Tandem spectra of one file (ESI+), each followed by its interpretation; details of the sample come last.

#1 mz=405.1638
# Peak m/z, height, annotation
170.0963, 5.7, 
171.1046, 100.0, 
172.1077, 8.2, 
267.1054, 1.2, 
282.1276, 6.9, 
296.1434, 3.2, 
311.1542, 7.6, 
325.1701, 8.3, 
326.1778, 13.3, 
327.1812, 2.8, 
390.1404, 61.5, C23H22N2O2S+•
391.1429, 10.9, 
405.1639, 70.7, C24H25N2O2S+ (precursor)
Best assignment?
C24H25N2O2S+; most likely C24H24N2O2S as [M+H]+. No structure assigned. Class: Naphthalenes. (p = 0.97). RT 2086 s.
Chance of each structure for C24H24N2O2S [M+H]+: CN(C)c1cccc2c(S(=O)(=O)c3cccc4c(N(C)C)cccc34)cccc12, p=46% | Cc1ccc(C)n1-c1ccc(S(=O)(=O)c2ccc(-n3c(C)ccc3C)cc2)cc1, p=5% | CN(C)c1cccc2cc(S(=O)(=O)c3cccc4c(N(C)C)cccc34)ccc12, p=3% | something else, p=46%

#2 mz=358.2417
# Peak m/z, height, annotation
57.0708, 100.0, C4H9+
58.0741, 14.5, 
60.0452, 31.8, 
69.0707, 19.5, C5H9+
71.0863, 28.4, C5H11+
81.0706, 15.5, C6H9+
83.0863, 16.4, C6H11+
85.1019, 14.5, C6H13+
95.0862, 24.8, C7H11+
97.1018, 15.5, C7H13+
109.1017, 24.8, C8H13+
123.1171, 17.1, C9H15+
156.1386, 18.8, C9H18NO+
237.0374, 40.2, 
238.0418, 20.7, 
239.0347, 80.7, 
323.0163, 16.7, 
340.3578, 28.6, 
Annotation?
Ion formula C19H36NO3S+; adduct and structure open. (p = 0.93). RT 2090 s.

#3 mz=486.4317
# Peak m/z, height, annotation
69.0707, 33.1, C5H9+
71.0863, 32.3, C5H11+
81.0706, 100.0, C6H9+
89.0604, 91.6, 
93.0705, 22.1, C7H9+
95.0861, 56.4, C7H11+
107.0863, 24.9, C8H11+
109.1016, 42.4, C8H13+
121.0654, 32.7, C8H9O+
121.1015, 33.1, C9H13+
123.1173, 24.4, C9H15+
133.0864, 53.2, 
135.1172, 37.3, C10H15+
137.1327, 22.1, C10H17+
165.0912, 32.9, C10H13O2+
197.0603, 27.9, 
317.0803, 30.0, 
426.4103, 33.3, C30H52N+ (loss of C2H4O2)
Annotation?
Ion formula C32H56NO2+; adduct and structure open. (p = 0.99). RT 2068 s.

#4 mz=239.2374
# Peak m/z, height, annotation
57.0707, 100.0, C4H9+ (loss of C12H22O)
59.0500, 33.8, C3H7O+ (loss of C13H24)
69.0707, 73.5, C5H9+ (loss of C11H22O)
71.0863, 66.4, C5H11+ (loss of C11H20O)
72.0452, 46.7, 
81.0705, 54.8, C6H9+ (loss of C10H22O)
83.0863, 58.7, C6H11+ (loss of C10H20O)
85.1019, 41.5, C6H13+ (loss of C10H18O)
89.0604, 47.6, 
95.0861, 99.5, C7H11+ (loss of C9H20O)
97.1019, 41.6, C7H13+ (loss of C9H18O)
105.0340, 57.1, 
109.1017, 92.2, C8H13+ (loss of C8H18O)
123.0809, 48.3, 
123.1173, 70.3, C9H15+ (loss of C7H16O)
163.0757, 59.7, 
221.0708, 64.2, 
222.0406, 35.0, 
What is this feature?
Ion formula C16H31O+; adduct and structure open. (p = 1.00). RT 2074 s.
Chance of each structure: Palmitic acid, CCCCCCCCCCCCCCCC(=O)O as [M+H-H2O]+, p=16% | Hexadec-8-en-2-one, CCCCCCCC=CCCCCCC(C)=O as [M+H]+, p=8% | 2-hydroxy-2-methylpentadecan-4-one, CCCCCCCCCCCC(=O)CC(C)(C)O as [M+H-H2O]+, p=4% | something else, p=72%

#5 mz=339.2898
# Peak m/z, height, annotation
57.0708, 100.0, C4H9+
69.0707, 12.3, C5H9+
71.0863, 96.5, C5H11+
81.0706, 7.9, C6H9+
83.0862, 12.3, C6H11+
85.1019, 58.7, C6H13+
95.0863, 15.2, C7H11+
97.1018, 9.2, C7H13+
109.1017, 26.1, C8H13+
111.1175, 6.5, C8H15+
121.1016, 7.7, C9H13+
123.1173, 16.5, C9H15+
149.0234, 7.0, 
149.1329, 10.7, C11H17+ (loss of C10H22O3)
151.1484, 13.9, C11H19+ (loss of C10H20O3)
304.0247, 6.5, 
321.2790, 15.1, 
322.0353, 24.3, 
Which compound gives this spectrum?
Ion formula C21H39O3+; adduct and structure open. (p = 1.00). RT 2076 s.

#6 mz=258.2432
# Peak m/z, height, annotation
57.0707, 43.2, C4H9+
58.0660, 100.0, C3H8N+
62.0608, 21.2, C2H8NO+ (loss of C13H24O)
69.0707, 18.2, C5H9+ (loss of C10H23NO2)
71.0863, 27.7, C5H11+ (loss of C10H21NO2)
81.0705, 13.9, C6H9+ (loss of C9H23NO2)
83.0862, 18.2, C6H11+ (loss of C9H21NO2)
85.1019, 23.0, C6H13+ (loss of C9H19NO2)
95.0862, 20.5, C7H11+ (loss of C8H21NO2)
97.1017, 18.1, C7H13+ (loss of C8H19NO2)
109.1017, 18.6, C8H13+ (loss of C7H19NO2)
111.1174, 16.0, C8H15+ (loss of C7H17NO2)
123.1173, 13.1, C9H15+ (loss of C6H17NO2)
139.1120, 13.5, C9H15O+ (loss of C6H17NO)
205.1956, 26.5, C15H25+ (loss of 2 H2O + NH3)
223.2062, 30.1, C15H27O+ (loss of H2O + NH3)
240.2684, 21.7, 
241.2167, 52.0, C15H29O2+ (loss of NH3)
Annotation?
Ion formula C15H32NO2+; adduct and structure open. (p = 1.00). RT 2129 s.

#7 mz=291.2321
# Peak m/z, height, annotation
57.0707, 54.3, C4H9+
69.0708, 20.7, C5H9+
71.0863, 35.3, C5H11+
85.0655, 100.0, C5H9O+
85.1018, 26.1, C6H13+
95.0862, 26.2, C7H11+ (loss of C12H20O2)
109.1018, 28.4, C8H13+ (loss of C11H18O2)
113.0602, 34.8, C6H9O2+ (loss of C13H22)
116.0534, 27.7, 
121.0288, 38.7, C7H5O2+ (loss of C12H26)
161.0597, 21.4, 
172.1156, 37.7, 
199.1481, 19.9, 
206.1032, 27.7, 
207.1069, 20.5, 
255.2109, 52.7, 
273.2213, 28.2, 
291.2303, 29.6, C19H31O2+ (precursor)
What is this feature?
C19H31O2+; most likely C19H30O2 as [M+H]+. No structure assigned. (p = 0.98). RT 2064 s.
Chance of each structure for C19H30O2 [M+H]+: androst-5-en-3beta,17beta-diol, CC12CCC(O)CC1=CCC1C2CCC2(C)C(O)CCC12, p=41% | CC(=O)OC1CCC2C(CCC3C4CCCC4CCC23)C1 (in silico), p=5% | Cetadiol, CC12CCC3C(CC=C4CC(O)CCC43C)C1CC(O)C2, p=4% | something else, p=50%

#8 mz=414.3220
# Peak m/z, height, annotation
57.0707, 35.3, C4H9+
71.0863, 68.0, C5H11+
85.1019, 38.5, C6H13+
89.0604, 100.0, 
121.0652, 93.6, C8H9O+
133.0863, 40.9, 
147.0811, 10.7, C10H11O+
160.0760, 18.8, C10H10NO+
165.0914, 66.4, C10H13O2+
171.1046, 51.3, 
174.0918, 42.0, 
175.0993, 14.8, C11H13NO+•
203.0945, 87.7, 
206.0098, 9.4, 
209.1175, 10.7, C12H17O3+
236.0749, 15.3, 
248.0201, 83.2, 
271.1543, 29.5, C14H23O5+ (loss of C9H21N)
Which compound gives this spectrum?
Ion formula C23H44NO5+; adduct and structure open. (p = 1.00). RT 2075 s.

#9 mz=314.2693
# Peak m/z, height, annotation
57.0707, 70.3, C4H9+
58.0660, 100.0, 
69.0707, 51.1, C5H9+
71.0863, 60.1, C5H11+
81.0706, 46.5, C6H9+
83.0862, 46.1, C6H11+
95.0862, 57.7, C7H11+
97.1018, 35.2, C7H13+
99.0811, 34.7, C6H11O+
109.1017, 48.1, C8H13+
119.0860, 44.2, C9H11+ (loss of C9H25NO3)
121.0653, 34.4, C8H9O+ (loss of C10H27NO2)
121.1017, 64.1, C9H13+ (loss of C9H23NO3)
123.1173, 44.1, C9H15+ (loss of C9H21NO3)
141.1277, 58.3, C9H17O+ (loss of C9H19NO2)
235.1233, 74.3, 
250.1468, 41.2, 
279.2324, 69.6, C18H31O2+ (loss of H2O + NH3)
What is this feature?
Ion formula C18H36NO3+; adduct and structure open. (p = 1.00). RT 2063 s.

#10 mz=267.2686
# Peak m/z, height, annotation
57.0707, 61.4, C4H9+
67.0549, 24.3, C5H7+
69.0707, 79.5, C5H9+ (loss of C13H26O)
71.0863, 56.9, C5H11+ (loss of C13H24O)
81.0706, 57.3, C6H9+ (loss of C12H26O)
83.0861, 56.9, C6H11+ (loss of C12H24O)
85.1018, 40.4, C6H13+ (loss of C12H22O)
95.0861, 87.2, C7H11+ (loss of C11H24O)
97.1019, 44.4, C7H13+ (loss of C11H22O)
109.1016, 100.0, C8H13+ (loss of C10H22O)
111.1172, 28.7, C8H15+ (loss of C10H20O)
119.0861, 27.6, 
121.1013, 19.8, C9H13+ (loss of C9H22O)
123.1173, 58.3, C9H15+ (loss of C9H20O)
137.1324, 24.9, C10H17+ (loss of C8H18O)
191.1796, 20.6, 
204.1290, 25.5, 
252.0639, 25.4, 
Which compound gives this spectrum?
Ion formula C18H35O+; adduct and structure open. Class: Fatty Acyls. (p = 1.00). RT 2069 s.

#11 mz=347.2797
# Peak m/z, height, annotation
57.0707, 33.1, C4H9+
71.0499, 32.5, C4H7O+
71.0863, 31.5, C5H11+
81.0706, 15.1, C6H9+
83.0499, 35.9, C5H7O+
85.1019, 20.1, C6H13+
89.0604, 17.1, 
95.0862, 26.9, C7H11+
101.0604, 42.6, C5H9O2+
108.0449, 16.5, 
109.1016, 16.9, C8H13+
119.0708, 18.3, C5H11O3+
119.0861, 17.6, C9H11+
218.0640, 14.7, 
219.0716, 40.8, 
220.0792, 23.9, 
329.2694, 100.0, C19H37O4+ (loss of H2O)
330.2733, 16.0, 
Best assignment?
C19H39O5+; most likely C19H38O5 as [M+H]+. No structure assigned. (p = 0.98). RT 2085 s.

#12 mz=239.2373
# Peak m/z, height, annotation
57.0707, 89.4, C4H9+ (loss of C12H22O)
67.0551, 25.5, C5H7+ (loss of C11H24O)
69.0706, 52.9, C5H9+ (loss of C11H22O)
71.0863, 65.8, C5H11+ (loss of C11H20O)
72.0451, 29.9, 
81.0705, 63.5, C6H9+ (loss of C10H22O)
83.0862, 50.6, C6H11+ (loss of C10H20O)
85.1018, 34.7, C6H13+ (loss of C10H18O)
89.0604, 31.1, 
95.0862, 100.0, C7H11+ (loss of C9H20O)
97.1018, 36.6, C7H13+ (loss of C9H18O)
105.0339, 42.0, 
109.1017, 92.7, C8H13+ (loss of C8H18O)
123.1172, 56.3, C9H15+ (loss of C7H16O)
137.1329, 24.3, C10H17+ (loss of C6H14O)
163.0757, 47.3, 
221.0705, 47.5, 
222.0402, 23.1, 
Which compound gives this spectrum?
Ion formula C16H31O+; adduct and structure open. (p = 1.00). RT 2108 s.

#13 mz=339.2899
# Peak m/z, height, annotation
57.0708, 100.0, C4H9+
69.0706, 26.1, C5H9+
71.0863, 94.5, C5H11+
81.0706, 16.9, C6H9+
83.0862, 21.6, C6H11+
85.1019, 49.1, C6H13+
95.0862, 28.4, C7H11+
97.1018, 20.0, C7H13+
109.1018, 47.9, C8H13+
111.1172, 13.2, C8H15+
121.1013, 16.3, C9H13+
123.1174, 21.8, C9H15+
137.0963, 12.2, C9H13O+
149.1328, 17.6, C11H17+ (loss of C10H22O3)
151.1482, 20.2, C11H19+ (loss of C10H20O3)
304.0242, 17.3, 
321.2788, 17.1, 
322.0354, 45.1, 
Annotation?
Ion formula C21H39O3+; adduct and structure open. (p = 1.00). RT 2107 s.

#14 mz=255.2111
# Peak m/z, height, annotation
57.0702, 13.1, C4H9+ (loss of C15H18)
69.0707, 14.3, C5H9+ (loss of C14H18)
71.0863, 10.0, C5H11+ (loss of C14H16)
81.0706, 8.2, C6H9+ (loss of C13H18)
83.0862, 14.0, C6H11+ (loss of C13H16)
85.1019, 6.7, C6H13+ (loss of C13H14)
88.0222, 14.3, 
95.0862, 12.5, C7H11+ (loss of C12H16)
97.1018, 10.1, C7H13+ (loss of C12H14)
109.1017, 12.7, C8H13+ (loss of C11H14)
123.1173, 6.9, C9H15+ (loss of C10H12)
131.0859, 6.6, C10H11+ (loss of C9H16)
135.1170, 6.8, C10H15+ (loss of C9H12)
159.1170, 7.5, C12H15+ (loss of C7H12)
173.1328, 100.0, C13H17+ (loss of C6H10)
174.1363, 9.4, 
185.1329, 18.6, C14H17+ (loss of C5H10)
255.2119, 7.5, C19H27+ (precursor)
Annotation?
Ion formula C19H27+; adduct and structure open. (p = 0.95). RT 2054 s.

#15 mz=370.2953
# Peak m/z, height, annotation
57.0707, 46.9, C4H9+
71.0863, 100.0, C5H11+
85.1020, 50.5, C6H13+
89.0605, 49.9, 
91.0581, 77.9, 
95.0862, 30.1, C7H11+
109.1016, 27.9, C8H13+
121.0653, 63.5, C8H9O+
129.0547, 26.0, C6H9O3+
133.0864, 26.6, 
165.0914, 62.6, C10H13O2+
171.1046, 33.0, 
174.0917, 46.6, 
203.0940, 65.2, 
227.1278, 54.1, 
268.2638, 78.1, C17H34NO+ (loss of C4H6O3)
285.0097, 68.2, 
324.3264, 50.6, 
Which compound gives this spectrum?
Ion formula C21H40NO4+; adduct and structure open. (p = 1.00). RT 2057 s.

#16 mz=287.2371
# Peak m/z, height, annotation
57.0707, 15.2, C4H9+
69.0707, 61.1, C5H9+
71.0863, 12.6, C5H11+
83.0863, 16.4, C6H11+
95.0862, 18.1, C7H11+ (loss of C13H20O)
97.1018, 13.5, C7H13+ (loss of C13H18O)
109.1017, 24.9, C8H13+ (loss of C12H18O)
111.1174, 100.0, C8H15+ (loss of C12H16O)
119.9941, 79.0, 
121.1017, 19.9, C9H13+ (loss of C11H18O)
123.1172, 19.0, C9H15+ (loss of C11H16O)
135.1172, 12.1, C10H15+ (loss of C10H16O)
217.1956, 11.5, C16H25+ (loss of C4H6O)
225.2217, 54.2, 
243.2110, 16.8, C18H27+ (loss of C2H4O)
253.2169, 17.6, 
269.2267, 42.9, C20H29+ (loss of H2O)
287.2376, 90.7, C20H31O+ (precursor)
Annotation?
Ion formula C20H31O+; adduct and structure open. (p = 1.00). RT 2127 s.

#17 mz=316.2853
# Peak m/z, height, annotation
57.0707, 68.8, C4H9+
69.0707, 100.0, C5H9+
71.0863, 54.3, C5H11+
81.0706, 62.3, C6H9+
83.0863, 93.4, C6H11+
85.0655, 35.6, C5H9O+
88.0764, 32.2, 
95.0863, 85.3, C7H11+
97.1018, 82.5, C7H13+
99.0811, 38.1, C6H11O+
109.1017, 66.7, C8H13+
111.1174, 51.4, C8H15+
121.1016, 33.0, C9H13+ (loss of C9H25NO3)
123.1172, 47.2, C9H15+ (loss of C9H23NO3)
171.1047, 41.6, 
172.0763, 44.0, 
174.0918, 68.8, 
203.0943, 83.1, 
Best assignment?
Ion formula C18H38NO3+; adduct and structure open. (p = 1.00). RT 2090 s.

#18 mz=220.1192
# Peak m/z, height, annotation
57.0707, 54.2, C4H9+ (loss of C6H13NS2)
59.9911, 22.2, CH2NS+ (loss of C9H20S)
84.9604, 9.5, 
95.0499, 4.2, 
95.0862, 3.6, 
109.1017, 3.8, 
111.0808, 3.0, 
116.0534, 100.0, C5H10NS+ (loss of C5H12S)
133.0177, 3.4, 
141.0007, 7.7, 
161.0124, 13.3, 
161.0963, 6.0, 
162.0071, 3.0, 
167.0559, 6.3, 
169.0350, 4.6, 
172.1157, 62.0, C9H18NS+ (loss of CH4S)
173.1192, 4.2, 
179.0232, 7.2, 
Which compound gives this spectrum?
C10H22NS2+; most likely C10H21NS2 as [M+H]+. No structure assigned. (p = 0.96). RT 2104 s.
Chance of each structure for C10H21NS2 [M+H]+: methyl N,N-dibutylcarbamodithioate, CCCCN(CCCC)C(=S)SC (in silico), p=18% | methyl N,N-bis(2-methylpropyl)carbamodithioate, CSC(=S)N(CC(C)C)CC(C)C, p=13% | something else, p=69%

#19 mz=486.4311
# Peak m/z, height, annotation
57.0708, 25.3, C4H9+
69.0707, 50.9, C5H9+
81.0706, 100.0, C6H9+
84.0815, 24.5, 
95.0862, 51.8, C7H11+
107.0860, 28.9, C8H11+
109.1018, 38.0, C8H13+
116.0533, 17.6, 
121.0288, 30.1, C7H5O2+
121.1018, 21.7, C9H13+
123.1172, 16.0, C9H15+
135.1171, 25.1, C10H15+
137.1329, 14.4, C10H17+
149.1327, 15.0, C11H17+
172.1160, 21.8, 
197.0601, 42.8, 
317.0815, 55.3, 
393.1127, 15.2, 
What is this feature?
Ion formula C32H56NO2+; adduct and structure open. Class: Prenol lipids. (p = 0.99). RT 2130 s.

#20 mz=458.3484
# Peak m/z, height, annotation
57.0708, 35.7, C4H9+
71.0863, 52.6, C5H11+
85.1018, 34.3, C6H13+
87.0447, 6.9, C4H7O2+
88.0221, 6.8, 
89.0604, 100.0, 
93.0704, 6.5, C7H9+
116.0531, 6.2, 
121.0653, 60.3, C8H9O+
133.0862, 51.3, 
147.0804, 8.7, C10H11O+
165.0914, 45.7, C10H13O2+
209.1181, 9.9, C12H17O3+
247.2059, 20.6, C17H27O+
291.2321, 13.4, 
315.1805, 7.5, C16H27O6+ (loss of C9H21N)
315.2210, 7.9, 
377.1672, 6.8, 
Best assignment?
C25H48NO6+; most likely C25H44O6 as [M+NH4]+. No structure assigned. (p = 0.95). RT 2044 s.
Chance of each structure for C25H44O6 [M+NH4]+: CCCCCCC(C)(C)c1ccc(OCCOCCOCCOCCOCCO)cc1, p=15% | CCCCCCCCCc1ccc(OCCOCCOCCOCCOCCO)cc1, p=12% | something else, p=73%

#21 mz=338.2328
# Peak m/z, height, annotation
57.0708, 100.0, C4H9+
60.0452, 26.7, 
69.0707, 14.2, C5H9+
71.0863, 95.5, C5H11+
81.0706, 10.0, C6H9+
83.0862, 13.2, C6H11+
85.1019, 55.9, C6H13+
95.0862, 15.7, C7H11+
97.1019, 9.1, C7H13+
109.1017, 17.5, C8H13+
119.0858, 13.2, C9H11+
121.1015, 10.3, C9H13+
123.1171, 13.2, C9H15+
149.0236, 27.6, C8H5O3+ (loss of C11H27NO)
225.0974, 19.0, 
229.0018, 10.2, 
230.0021, 11.9, 
279.1806, 16.1, 
Annotation?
Ion formula C19H32NO4+; adduct and structure open. (p = 0.98). RT 2067 s.

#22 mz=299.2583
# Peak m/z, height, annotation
57.0707, 44.0, C4H9+
69.0706, 56.1, C5H9+
71.0863, 30.3, C5H11+
81.0706, 71.2, C6H9+
83.0862, 72.2, C6H11+
95.0862, 100.0, C7H11+
97.1018, 56.6, C7H13+
109.1017, 87.7, C8H13+ (loss of C10H22O3)
123.1173, 58.6, C9H15+ (loss of C9H20O3)
137.1329, 27.2, C10H17+ (loss of C8H18O3)
171.1045, 71.8, 
174.0916, 41.7, 
203.0944, 84.4, 
227.0945, 28.8, 
236.0746, 79.2, 
243.1188, 30.8, 
281.1769, 28.4, 
282.1799, 42.5, 
Which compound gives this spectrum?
Ion formula C18H35O3+; adduct and structure open. (p = 1.00). RT 2054 s.
Chance of each structure for C18H34O3 [M+H]+: FA 18:1+1O, CCCCCCCCC1OC1CCCCCCCC(=O)O, p=9% | something else, p=91%

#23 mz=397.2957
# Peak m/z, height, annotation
57.0707, 43.0, C4H9+
59.0612, 41.0, 
69.0707, 12.0, C5H9+
71.0863, 67.3, C5H11+
81.0707, 10.5, C6H9+
83.0862, 10.8, C6H11+
85.1019, 41.7, C6H13+
89.0604, 81.8, 
93.0705, 12.4, C7H9+
95.0862, 18.0, C7H11+
109.1017, 13.9, C8H13+
121.0652, 100.0, C8H9O+
123.0810, 9.3, C8H11O+
123.1173, 13.3, C9H15+
133.0862, 22.9, 
147.0807, 9.9, C10H11O+
165.0912, 35.3, C10H13O2+
174.0915, 10.8, 
Which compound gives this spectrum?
C23H41O5+; most likely C23H40O5 as [M+H]+. No structure assigned. (p = 0.94). RT 2085 s.
Chance of each structure for C23H40O5 [M+H]+: nonoxynol 4, CCCCCCCCCc1ccc(OCCOCCOCCOCCO)cc1, p=29% | CCCCCCC(C)(C)c1ccc(OCCOCCOCCOCCO)cc1, p=12% | something else, p=59%

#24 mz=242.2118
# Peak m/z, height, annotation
55.0550, 16.0, C4H7+ (loss of C10H21NO2)
57.0707, 100.0, C4H9+ (loss of C10H19NO2)
67.0551, 13.6, C5H7+ (loss of C9H21NO2)
69.0707, 60.4, C5H9+ (loss of C9H19NO2)
71.0863, 70.9, C5H11+ (loss of C9H17NO2)
81.0706, 31.9, C6H9+ (loss of C8H19NO2)
83.0862, 49.5, C6H11+ (loss of C8H17NO2)
85.1018, 31.2, C6H13+ (loss of C8H15NO2)
89.0604, 20.0, 
95.0862, 46.6, C7H11+ (loss of C7H17NO2)
97.1018, 36.9, C7H13+ (loss of C7H15NO2)
103.0758, 16.6, C5H11O2+ (loss of C9H17N)
107.0860, 14.3, C8H11+ (loss of C6H17NO2)
109.1017, 42.7, C8H13+ (loss of C6H15NO2)
111.1173, 15.0, C8H15+ (loss of C6H13NO2)
123.1171, 20.5, C9H15+ (loss of C5H13NO2)
177.0781, 14.6, 
201.1852, 28.6, C12H25O2+ (loss of C2H3N)
Annotation?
Ion formula C14H28NO2+; adduct and structure open. (p = 0.94). RT 2053 s.

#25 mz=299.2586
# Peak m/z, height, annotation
55.0550, 23.7, C4H7+
57.0343, 24.4, C3H5O+
57.0708, 55.1, C4H9+
67.0550, 34.9, C5H7+
69.0707, 94.7, C5H9+
71.0499, 51.8, C4H7O+
71.0863, 26.3, C5H11+
81.0706, 80.7, C6H9+
83.0862, 90.4, C6H11+
85.0655, 55.6, C5H9O+
95.0862, 91.9, C7H11+
97.1018, 100.0, C7H13+
109.1016, 68.2, C8H13+ (loss of C10H22O3)
111.1173, 41.3, C8H15+ (loss of C10H20O3)
121.1018, 30.5, C9H13+ (loss of C9H22O3)
123.1174, 45.4, C9H15+ (loss of C9H20O3)
135.1175, 22.8, C10H15+ (loss of C8H20O3)
149.1330, 24.2, C11H17+ (loss of C7H18O3)
Which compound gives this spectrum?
Ion formula C18H35O3+; adduct and structure open. (p = 1.00). RT 2086 s.

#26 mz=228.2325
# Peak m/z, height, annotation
57.0707, 17.2, C4H9+ (loss of C10H21NO)
69.0707, 18.9, C5H9+ (loss of C9H21NO)
71.0863, 11.7, C5H11+ (loss of C9H19NO)
81.0706, 8.8, C6H9+ (loss of C8H21NO)
83.0863, 14.5, C6H11+ (loss of C8H19NO)
85.1019, 6.8, C6H13+ (loss of C8H17NO)
93.0706, 5.8, C7H9+ (loss of C7H21NO)
95.0862, 11.4, C7H11+ (loss of C7H19NO)
97.1019, 10.4, C7H13+ (loss of C7H17NO)
107.0861, 5.6, C8H11+ (loss of C6H19NO)
108.0449, 7.5, 
109.1018, 9.5, C8H13+ (loss of C6H17NO)
121.0652, 6.9, 
121.1017, 10.4, C9H13+ (loss of C5H17NO)
135.1172, 11.7, 
149.1327, 5.8, 
191.1797, 11.5, 
228.2327, 100.0, C14H30NO+ (precursor)
Which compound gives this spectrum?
Ion formula C14H30NO+; adduct and structure open. (p = 1.00). RT 2070 s.

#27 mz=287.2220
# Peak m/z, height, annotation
57.0708, 19.0, C4H9+
69.0707, 53.4, C5H9+
71.0863, 11.3, C5H11+
81.0706, 10.9, C6H9+
83.0863, 15.4, C6H11+
88.0222, 10.2, 
95.0861, 15.7, C7H11+ (loss of C9H20O4)
97.1019, 10.2, C7H13+ (loss of C9H18O4)
109.1018, 17.1, C8H13+ (loss of C8H18O4)
111.1174, 100.0, C8H15+ (loss of C8H16O4)
119.9941, 83.8, 
121.1017, 13.2, C9H13+ (loss of C7H18O4)
123.1172, 14.4, C9H15+ (loss of C7H16O4)
135.1171, 10.3, C10H15+ (loss of C6H16O4)
225.2218, 52.5, C15H29O+ (loss of CH2O3)
243.2110, 10.6, 
253.2165, 21.7, 
269.2264, 27.8, 
Which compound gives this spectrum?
C16H31O4+; most likely C16H30O4 as [M+H]+. No structure assigned. (p = 1.00). RT 2125 s.
Chance of each structure for C16H30O4 [M+H]+: 2,2,4-Trimethyl-1,3-pentadienol diisobutyrate, CC(C)C(=O)OCC(C)(C)C(OC(=O)C(C)C)C(C)C, p=45% | 2,4,4-trimethylpentane-1,3-diyl bis(2-methylpropanoate), CC(C)C(=O)OCC(C)C(OC(=O)C(C)C)C(C)(C)C, p=4% | something else, p=51%

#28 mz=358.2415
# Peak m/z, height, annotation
57.0708, 100.0, C4H9+
58.0741, 16.4, 
60.0452, 38.8, 
69.0707, 20.8, C5H9+
71.0864, 37.7, C5H11+
81.0706, 18.0, C6H9+
83.0862, 20.5, C6H11+
85.1019, 23.4, C6H13+
95.0862, 32.6, C7H11+
97.1021, 14.5, C7H13+
109.1017, 26.6, C8H13+
116.0532, 26.8, 
123.1174, 16.1, C9H15+
172.1160, 19.7, C9H18NS+ (loss of C10H18O3)
173.1325, 15.5, C13H17+ (loss of C6H19NO3S)
238.0469, 14.5, 
323.0192, 22.3, 
340.3581, 24.1, 
Identity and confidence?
Ion formula C19H36NO3S+; adduct and structure open. (p = 0.93). RT 2056 s.

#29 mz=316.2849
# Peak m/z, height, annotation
57.0707, 60.4, C4H9+
69.0707, 53.7, C5H9+
71.0864, 38.1, C5H11+
81.0705, 58.0, C6H9+
83.0863, 87.5, C6H11+
88.0764, 44.0, 
95.0862, 100.0, C7H11+
97.1018, 72.6, C7H13+
109.1018, 87.4, C8H13+
111.1171, 47.9, C8H15+
123.1172, 60.1, C9H15+ (loss of C9H23NO3)
149.1328, 36.0, C11H17+ (loss of C7H21NO3)
172.0762, 35.9, 
174.0916, 63.9, 
203.0942, 53.5, 
233.2271, 34.1, C17H29+ (loss of CH9NO3)
263.2376, 38.9, C18H31O+ (loss of 2 H2O + NH3)
299.2050, 55.3, 
Identity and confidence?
Ion formula C18H38NO3+; adduct and structure open. (p = 1.00). RT 2057 s.

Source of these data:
Source given for the study: environmental samples
Study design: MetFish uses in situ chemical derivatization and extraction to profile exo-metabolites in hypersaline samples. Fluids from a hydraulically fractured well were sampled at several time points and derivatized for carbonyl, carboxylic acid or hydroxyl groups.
This injection: method: amino acid targeted analysis; material: fracking fluid
Data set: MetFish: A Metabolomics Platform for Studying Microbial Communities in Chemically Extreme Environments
